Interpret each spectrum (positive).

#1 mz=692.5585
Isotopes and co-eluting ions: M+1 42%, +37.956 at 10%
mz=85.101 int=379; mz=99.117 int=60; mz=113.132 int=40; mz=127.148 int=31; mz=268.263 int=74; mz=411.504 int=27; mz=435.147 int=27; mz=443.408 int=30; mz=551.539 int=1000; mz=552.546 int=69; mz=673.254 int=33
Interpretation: The ion is C38H79NO7P+. Class: Glycerophospholipids. (p = 0.96). Retention time: 15.8 min. Collision energy 30.
Peak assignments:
- 85.101: C6H13+
- 99.117: C7H15+
- 268.263: C17H34NO+
- 551.539: C36H71O3+

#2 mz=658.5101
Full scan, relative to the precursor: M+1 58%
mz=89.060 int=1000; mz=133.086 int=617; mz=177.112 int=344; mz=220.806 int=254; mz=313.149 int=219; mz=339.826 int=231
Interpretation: Likely formula C33H68O11 ([M+NH4]+, ion C33H72NO11+). (p = 0.91). Retention time: 15.3 min. Collision energy 30.
Possible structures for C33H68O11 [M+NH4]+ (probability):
- C13-Alcohol-10-ethoxylate, CCCCCCCCCCCCCOCCOCCOCCOCCOCCOCCOCCOCCOCCOCCO (0.30)
- CC(C)CCCCCCCCCCOCCOCCOCCOCCOCCOCCOCCOCCOCCOCCO (0.04)
- other (0.66)
Peak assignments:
- 89.060: C4H9O2+
- 133.086: C6H13O3+
- 177.112: C8H17O4+
- 313.149: C12H25O9+

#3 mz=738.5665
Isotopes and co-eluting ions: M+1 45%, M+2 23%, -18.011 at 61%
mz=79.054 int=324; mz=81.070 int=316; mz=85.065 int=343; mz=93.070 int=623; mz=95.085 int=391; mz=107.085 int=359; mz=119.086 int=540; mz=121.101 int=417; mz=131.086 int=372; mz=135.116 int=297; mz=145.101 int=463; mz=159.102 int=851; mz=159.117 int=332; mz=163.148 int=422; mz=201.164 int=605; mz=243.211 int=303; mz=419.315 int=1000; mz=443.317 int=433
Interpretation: Best ion formula, uncertain: C46H76NO6+. Retention time: 15.5 min. Collision energy 30.
Peak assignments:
- 79.054: C6H7+
- 81.070: C6H9+
- 85.065: C5H9O+
- 93.070: C7H9+
- 95.085: C7H11+
- 107.085: C8H11+
- 119.086: C9H11+
- 121.101: C9H13+
- 131.086: C10H11+
- 135.116: C10H15+
- 145.101: C11H13+
- 159.102: C8H15O3+
- 159.117: C12H15+
- 163.148: C12H19+
- 201.164: C15H21+
- 243.211: C18H27+
- 419.315: C26H43O4+

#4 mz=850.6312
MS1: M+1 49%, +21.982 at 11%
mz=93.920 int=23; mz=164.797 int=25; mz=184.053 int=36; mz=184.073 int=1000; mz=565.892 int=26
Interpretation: The ion is C49H89NO8P+. (p = 0.99). Retention time: 15.5 min. Collision energy 30.
Peak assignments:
- 184.073: C5H15NO4P+

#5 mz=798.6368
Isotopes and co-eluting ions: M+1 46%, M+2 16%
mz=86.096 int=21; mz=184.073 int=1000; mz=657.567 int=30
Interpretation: Likely formula C46H88NO7P ([M+H]+, ion C46H89NO7P+). (p = 0.99). Retention time: 15.7 min. Collision energy 30.
Peak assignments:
- 184.073: C5H15NO4P+

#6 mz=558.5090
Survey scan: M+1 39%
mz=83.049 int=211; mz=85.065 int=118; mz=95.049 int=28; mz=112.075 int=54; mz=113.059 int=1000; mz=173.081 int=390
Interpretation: The ion is C33H68NO5+. (p = 0.97). Retention time: 16.5 min. Collision energy 30.
Peak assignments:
- 83.049: C5H7O+
- 85.065: C5H9O+
- 113.059: C6H9O2+
- 173.081: C8H13O4+

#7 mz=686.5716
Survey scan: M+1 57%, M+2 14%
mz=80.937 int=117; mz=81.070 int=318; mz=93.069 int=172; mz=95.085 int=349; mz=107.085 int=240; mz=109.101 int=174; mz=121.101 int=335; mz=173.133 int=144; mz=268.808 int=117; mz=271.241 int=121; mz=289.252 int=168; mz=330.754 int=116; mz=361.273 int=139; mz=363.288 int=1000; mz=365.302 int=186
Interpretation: Best ion formula, uncertain: C43H76NO5+. Retention time: 15.6 min. Collision energy 30.
Peak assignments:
- 81.070: C6H9+
- 93.069: C7H9+
- 95.085: C7H11+
- 107.085: C8H11+
- 109.101: C8H13+
- 121.101: C9H13+
- 271.241: C20H31+
- 289.252: C20H33O+
- 361.273: C23H37O3+
- 363.288: C23H39O3+

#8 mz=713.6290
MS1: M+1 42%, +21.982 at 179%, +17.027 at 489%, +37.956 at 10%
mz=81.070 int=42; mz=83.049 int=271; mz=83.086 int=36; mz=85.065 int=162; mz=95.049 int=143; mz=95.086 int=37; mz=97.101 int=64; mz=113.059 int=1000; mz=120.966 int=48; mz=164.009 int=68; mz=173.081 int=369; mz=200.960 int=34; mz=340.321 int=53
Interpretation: Level 4: C43H84O7 | [M+H]+. Retention time: 15.6 min. Collision energy 30.
Peak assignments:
- 81.070: C6H9+
- 83.049: C5H7O+
- 85.065: C5H9O+
- 95.049: C6H7O+
- 97.101: C7H13+
- 113.059: C6H9O2+
- 173.081: C8H13O4+

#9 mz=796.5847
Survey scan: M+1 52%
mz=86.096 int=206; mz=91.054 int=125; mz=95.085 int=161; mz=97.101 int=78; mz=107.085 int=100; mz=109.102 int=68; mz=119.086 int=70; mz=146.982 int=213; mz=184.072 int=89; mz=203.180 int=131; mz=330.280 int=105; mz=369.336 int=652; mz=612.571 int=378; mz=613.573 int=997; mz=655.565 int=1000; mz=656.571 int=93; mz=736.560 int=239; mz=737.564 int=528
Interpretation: The ion is C45H83NO8P+. (p = 0.99). Retention time: 16.0 min. Collision energy 30.
Peak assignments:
- 86.096: C5H12N+
- 91.054: C7H7+
- 95.085: C7H11+
- 97.101: C7H13+
- 107.085: C8H11+
- 109.102: C8H13+
- 184.072: C5H15NO4P+
- 203.180: C15H23+
- 369.336: C23H45O3+
- 612.571: C41H74NO2+
- 655.565: C43H75O4+
- 656.571: C39H79NO4P+

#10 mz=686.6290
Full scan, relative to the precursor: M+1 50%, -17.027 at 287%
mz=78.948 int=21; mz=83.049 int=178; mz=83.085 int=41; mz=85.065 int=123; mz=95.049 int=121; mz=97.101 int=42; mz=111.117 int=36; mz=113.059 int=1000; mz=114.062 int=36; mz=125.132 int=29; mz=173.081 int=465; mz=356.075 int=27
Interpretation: Best ion formula, uncertain: C41H84NO6+. Another ion of the same compound would help confirm this. (p = 0.81). Retention time: 16.1 min. Collision energy 30.
Peak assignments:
- 83.049: C5H7O+
- 83.085: C6H11+
- 85.065: C5H9O+
- 95.049: C6H7O+
- 97.101: C7H13+
- 113.059: C6H9O2+
- 173.081: C8H13O4+

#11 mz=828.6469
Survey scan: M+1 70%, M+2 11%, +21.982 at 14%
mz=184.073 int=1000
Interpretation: Best ion formula, uncertain: C47H91NO8P+. Retention time: 15.9 min. Collision energy 30.
Peak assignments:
- 184.073: C5H15NO4P+

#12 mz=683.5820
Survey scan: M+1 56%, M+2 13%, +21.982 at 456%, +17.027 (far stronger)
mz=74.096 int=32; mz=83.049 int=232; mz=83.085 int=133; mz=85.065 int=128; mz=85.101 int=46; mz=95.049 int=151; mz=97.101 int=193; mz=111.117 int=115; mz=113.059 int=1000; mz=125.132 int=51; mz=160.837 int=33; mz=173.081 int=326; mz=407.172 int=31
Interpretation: Best ion formula, uncertain: C41H79O7+. Another ion of the same compound would help confirm this. (p = 0.84). Retention time: 16.5 min. Collision energy 30.
Peak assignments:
- 83.049: C5H7O+
- 83.085: C6H11+
- 85.065: C5H9O+
- 85.101: C6H13+
- 95.049: C6H7O+
- 97.101: C7H13+
- 111.117: C8H15+
- 113.059: C6H9O2+
- 125.132: C9H17+
- 173.081: C8H13O4+

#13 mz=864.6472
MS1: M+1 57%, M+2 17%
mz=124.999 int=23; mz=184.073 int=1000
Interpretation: Likely formula C50H90NO8P ([M+H]+, ion C50H91NO8P+). (p = 0.92). Retention time: 16.1 min. Collision energy 30.
Peak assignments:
- 184.073: C5H15NO4P+

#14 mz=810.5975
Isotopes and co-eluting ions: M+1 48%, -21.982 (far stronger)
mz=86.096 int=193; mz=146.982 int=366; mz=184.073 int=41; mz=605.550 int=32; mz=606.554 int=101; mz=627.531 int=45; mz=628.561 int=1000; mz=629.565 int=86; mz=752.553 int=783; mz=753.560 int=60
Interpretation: Lipid PC 36:1 (C44H86NO8P, [M+Na]+); chains and positions are not fixed. Another ion of the same compound would help confirm this. (p = 0.92). Retention time: 15.4 min. Collision energy 30.
Peak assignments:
- 86.096: C5H12N+
- 146.982: C2H5NaO4P+
- 627.531: C39H72NaO4+
- 628.561: C39H75NNaO3+
- 752.553: C41H80NNaO7P+

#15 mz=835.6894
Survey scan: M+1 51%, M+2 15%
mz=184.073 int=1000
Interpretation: The ion is C46H96N2O8P+. (p = 0.99). Retention time: 16.4 min. Collision energy 30.
Peak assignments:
- 184.073: C5H15NO4P+

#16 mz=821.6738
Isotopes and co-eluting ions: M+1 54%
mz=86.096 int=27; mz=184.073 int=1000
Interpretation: The ion is C45H94N2O8P+. (p = 0.98). Retention time: 15.5 min. Collision energy 30.
Peak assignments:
- 184.073: C5H15NO4P+

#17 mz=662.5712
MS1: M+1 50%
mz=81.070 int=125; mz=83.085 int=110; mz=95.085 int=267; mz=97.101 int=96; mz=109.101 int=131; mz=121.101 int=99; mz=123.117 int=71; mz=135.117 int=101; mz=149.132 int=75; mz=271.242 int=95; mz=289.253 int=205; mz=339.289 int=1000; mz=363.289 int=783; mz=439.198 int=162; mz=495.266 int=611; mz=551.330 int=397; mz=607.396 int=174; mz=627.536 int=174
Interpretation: Fragments are those of a diacylglycerol. Mass fits DG 18:1_20:3, C41H72O5, as [M+NH4]+. Retention time: 16.3 min. Collision energy 30.
Peak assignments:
- 81.070: C6H9+
- 83.085: C6H11+
- 95.085: C7H11+
- 97.101: C7H13+
- 109.101: C8H13+
- 121.101: C9H13+
- 123.117: C9H15+
- 135.117: C10H15+
- 149.132: C11H17+
- 271.242: C20H31+
- 289.253: C20H33O+
- 339.289: C21H39O3+
- 363.289: C23H39O3+

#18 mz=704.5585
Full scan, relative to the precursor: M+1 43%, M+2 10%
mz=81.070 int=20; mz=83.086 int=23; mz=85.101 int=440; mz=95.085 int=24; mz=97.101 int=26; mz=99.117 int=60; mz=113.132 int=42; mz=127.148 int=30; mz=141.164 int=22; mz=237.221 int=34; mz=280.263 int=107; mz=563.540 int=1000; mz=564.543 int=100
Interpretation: Likely formula C39H78NO7P ([M+H]+, ion C39H79NO7P+). Class: Glycerophospholipids. (p = 0.96). Retention time: 15.4 min. Collision energy 30.
Peak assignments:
- 85.101: C6H13+
- 99.117: C7H15+
- 113.132: C8H17+
- 280.263: C18H34NO+
- 563.540: C37H71O3+

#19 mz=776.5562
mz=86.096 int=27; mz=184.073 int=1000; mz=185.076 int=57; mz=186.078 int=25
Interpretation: The ion is C43H80NNaO7P+. Another ion of the same compound would help confirm this. (p = 0.98). Retention time: 15.9 min. Collision energy 30.

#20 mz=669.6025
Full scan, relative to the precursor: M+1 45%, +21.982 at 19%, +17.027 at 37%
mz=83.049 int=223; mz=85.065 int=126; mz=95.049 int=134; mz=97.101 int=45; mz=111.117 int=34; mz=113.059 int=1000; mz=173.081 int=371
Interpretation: Likely formula C41H80O6 ([M+H]+, ion C41H81O6+). (p = 0.78). Retention time: 16.1 min. Collision energy 30.
Peak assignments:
- 83.049: C5H7O+
- 85.065: C5H9O+
- 95.049: C6H7O+
- 97.101: C7H13+
- 113.059: C6H9O2+
- 173.081: C8H13O4+

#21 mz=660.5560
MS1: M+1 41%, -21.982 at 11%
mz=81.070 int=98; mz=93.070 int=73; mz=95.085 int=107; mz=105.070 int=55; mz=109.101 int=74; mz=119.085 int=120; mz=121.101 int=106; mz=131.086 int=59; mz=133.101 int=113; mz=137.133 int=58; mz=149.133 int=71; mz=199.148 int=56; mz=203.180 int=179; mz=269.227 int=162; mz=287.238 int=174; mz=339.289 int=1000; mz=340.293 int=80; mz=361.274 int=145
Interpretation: Best ion formula, uncertain: C41H74NO5+. Retention time: 15.6 min. Collision energy 30.
Peak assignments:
- 81.070: C6H9+
- 93.070: C7H9+
- 95.085: C7H11+
- 105.070: C8H9+
- 109.101: C8H13+
- 119.085: C9H11+
- 121.101: C9H13+
- 131.086: C10H11+
- 133.101: C10H13+
- 137.133: C10H17+
- 149.133: C11H17+
- 199.148: C15H19+
- 203.180: C15H23+
- 269.227: C20H29+
- 339.289: C21H39O3+
- 361.274: C23H37O3+

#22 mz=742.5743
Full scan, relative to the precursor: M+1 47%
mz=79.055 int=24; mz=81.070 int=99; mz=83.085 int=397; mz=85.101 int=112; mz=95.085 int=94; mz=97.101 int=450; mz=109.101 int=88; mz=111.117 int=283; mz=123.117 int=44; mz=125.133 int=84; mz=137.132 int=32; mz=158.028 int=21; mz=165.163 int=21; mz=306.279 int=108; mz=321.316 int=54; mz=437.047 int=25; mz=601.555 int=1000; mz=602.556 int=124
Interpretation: Best ion formula, uncertain: C42H81NO7P+. Retention time: 15.3 min. Collision energy 30.
Peak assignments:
- 81.070: C6H9+
- 83.085: C6H11+
- 85.101: C6H13+
- 95.085: C7H11+
- 97.101: C7H13+
- 109.101: C8H13+
- 111.117: C8H15+
- 123.117: C9H15+
- 125.133: C9H17+
- 306.279: C20H36NO+
- 601.555: C40H73O3+

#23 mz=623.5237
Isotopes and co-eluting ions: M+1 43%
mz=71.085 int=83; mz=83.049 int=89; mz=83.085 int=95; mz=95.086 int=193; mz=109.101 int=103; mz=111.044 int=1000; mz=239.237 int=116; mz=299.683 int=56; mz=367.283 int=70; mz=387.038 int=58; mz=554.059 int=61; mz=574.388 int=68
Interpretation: Likely formula C38H70O6 ([M+H]+, ion C38H71O6+). (p = 0.72). Retention time: 15.8 min. Collision energy 30.
Possible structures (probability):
- CCCCCCCCCCCCCCCC(=O)OC1COC2C(OC(=O)CCCCCCCCCCCCCCC)COC12 as [M+H]+ (0.46)
- CC(C)CCCCCCCCCCCCC(=O)OC(CO)C1OCC(O)C1OC(=O)CCCCCCCCCCCCC(C)C as [M+H-H2O]+ (0.10)
- CCCCCCCCCCCCCCCC(=O)OC(CO)C1OCC(O)C1OC(=O)CCCCCCCCCCCCCCC as [M+H-H2O]+ (0.08)
- other (0.36)
Peak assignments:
- 71.085: C5H11+
- 83.049: C5H7O+
- 83.085: C6H11+
- 95.086: C7H11+
- 109.101: C8H13+
- 111.044: C6H7O2+
- 239.237: C16H31O+
- 367.283: C22H39O4+

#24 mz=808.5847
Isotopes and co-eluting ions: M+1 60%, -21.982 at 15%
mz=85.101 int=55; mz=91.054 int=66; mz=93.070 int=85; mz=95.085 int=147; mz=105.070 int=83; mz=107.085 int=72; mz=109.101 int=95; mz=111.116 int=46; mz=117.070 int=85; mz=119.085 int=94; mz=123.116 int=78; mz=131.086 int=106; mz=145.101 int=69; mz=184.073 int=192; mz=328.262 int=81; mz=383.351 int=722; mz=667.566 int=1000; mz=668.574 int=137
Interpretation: The ion is C46H83NO8P+. (p = 1.00). Retention time: 15.8 min. Collision energy 30.
Peak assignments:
- 85.101: C6H13+
- 91.054: C7H7+
- 93.070: C7H9+
- 95.085: C7H11+
- 105.070: C8H9+
- 107.085: C8H11+
- 109.101: C8H13+
- 111.116: C8H15+
- 117.070: C9H9+
- 119.085: C9H11+
- 123.116: C9H15+
- 131.086: C10H11+
- 145.101: C11H13+
- 184.073: C5H15NO4P+
- 328.262: C22H34NO+
- 383.351: C24H47O3+
- 667.566: C44H75O4+
- 668.574: C40H79NO4P+

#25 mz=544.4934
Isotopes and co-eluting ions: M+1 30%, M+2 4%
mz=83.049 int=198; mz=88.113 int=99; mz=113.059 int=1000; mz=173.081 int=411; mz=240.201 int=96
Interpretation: The ion is C32H66NO5+. (p = 0.93). Retention time: 15.4 min. Collision energy 30.
Peak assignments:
- 83.049: C5H7O+
- 113.059: C6H9O2+
- 173.081: C8H13O4+

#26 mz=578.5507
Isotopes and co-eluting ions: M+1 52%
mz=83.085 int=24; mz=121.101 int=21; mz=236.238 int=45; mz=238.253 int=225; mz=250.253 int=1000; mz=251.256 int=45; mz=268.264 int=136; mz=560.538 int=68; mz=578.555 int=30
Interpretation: The ion is C37H72NO3+. Class: Sphingolipids. (p = 1.00). Retention time: 15.8 min. Collision energy 30.
Peak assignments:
- 238.253: C16H32N+
- 250.253: C17H32N+
- 268.264: C17H34NO+
- 560.538: C37H70NO2+
- 578.555: C37H72NO3+ precursor

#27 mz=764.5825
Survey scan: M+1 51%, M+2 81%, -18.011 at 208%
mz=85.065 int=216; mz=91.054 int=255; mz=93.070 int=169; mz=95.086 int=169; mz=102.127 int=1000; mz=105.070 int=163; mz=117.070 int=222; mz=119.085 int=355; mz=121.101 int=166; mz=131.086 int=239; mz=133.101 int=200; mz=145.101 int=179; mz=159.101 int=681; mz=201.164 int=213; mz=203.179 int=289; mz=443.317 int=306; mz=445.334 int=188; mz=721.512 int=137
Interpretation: The ion is C48H78NO6+. (p = 0.91). Retention time: 16.0 min. Collision energy 30.
Peak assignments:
- 85.065: C5H9O+
- 91.054: C7H7+
- 93.070: C7H9+
- 95.086: C7H11+
- 105.070: C8H9+
- 117.070: C9H9+
- 119.085: C9H11+
- 121.101: C9H13+
- 131.086: C10H11+
- 133.101: C10H13+
- 145.101: C11H13+
- 159.101: C8H15O3+
- 201.164: C15H21+
- 203.179: C15H23+
- 443.317: C31H41NO+•
- 445.334: C31H43NO+•

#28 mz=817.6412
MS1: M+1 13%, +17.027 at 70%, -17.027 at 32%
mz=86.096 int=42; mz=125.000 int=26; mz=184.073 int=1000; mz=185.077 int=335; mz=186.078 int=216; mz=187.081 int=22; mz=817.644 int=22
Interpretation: The ion is C45H90N2O8P+. Another ion of the same compound would help confirm this. (p = 0.93). Retention time: 15.9 min. Collision energy 30.
Peak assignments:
- 86.096: C5H12N+
- 184.073: C5H15NO4P+
- 817.644: C45H90N2O8P+ precursor

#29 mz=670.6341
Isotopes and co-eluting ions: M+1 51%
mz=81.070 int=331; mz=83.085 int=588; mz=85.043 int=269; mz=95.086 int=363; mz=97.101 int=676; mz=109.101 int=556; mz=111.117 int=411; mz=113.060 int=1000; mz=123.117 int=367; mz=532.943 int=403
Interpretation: Likely formula C41H80O5 ([M+NH4]+, ion C41H84NO5+). (p = 0.74). Retention time: 16.0 min. Collision energy 30.
Possible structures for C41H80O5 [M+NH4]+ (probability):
- CC(=O)CCCCCCCCCCCCCCCCCCCCCCCCCCCCCCCC(C)OC1OC(C)C(O)CC1O (in silico) (0.15)
- other (0.85)
Peak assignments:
- 81.070: C6H9+
- 83.085: C6H11+
- 95.086: C7H11+
- 97.101: C7H13+
- 109.101: C8H13+
- 111.117: C8H15+
- 113.060: C6H9O2+
- 123.117: C9H15+

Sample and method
Organism: Caenorhabditis elegans
MS platform: Thermo Orbitrap ID-X Tribrid
Method: positive mode lipidomics, C18
Material: whole worms (day 1 adults)
Medium: NGM plates with OP50, 51 mM NaCl
Genotype: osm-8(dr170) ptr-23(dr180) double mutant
Time: day 1 adult
Sample metadata: sample source: C.Elegans tissue
Dataset: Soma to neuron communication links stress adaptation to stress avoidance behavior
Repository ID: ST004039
